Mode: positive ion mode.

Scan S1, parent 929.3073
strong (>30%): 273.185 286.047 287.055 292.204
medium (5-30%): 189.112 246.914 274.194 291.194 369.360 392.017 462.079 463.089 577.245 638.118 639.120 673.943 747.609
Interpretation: No annotation. RT 6.4 min.

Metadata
Sample origin: Nepeta x faassenii
Acquired on: Orbitrap Fusion
Setting: botanical garden, adult live plants
Material: leaf
Project: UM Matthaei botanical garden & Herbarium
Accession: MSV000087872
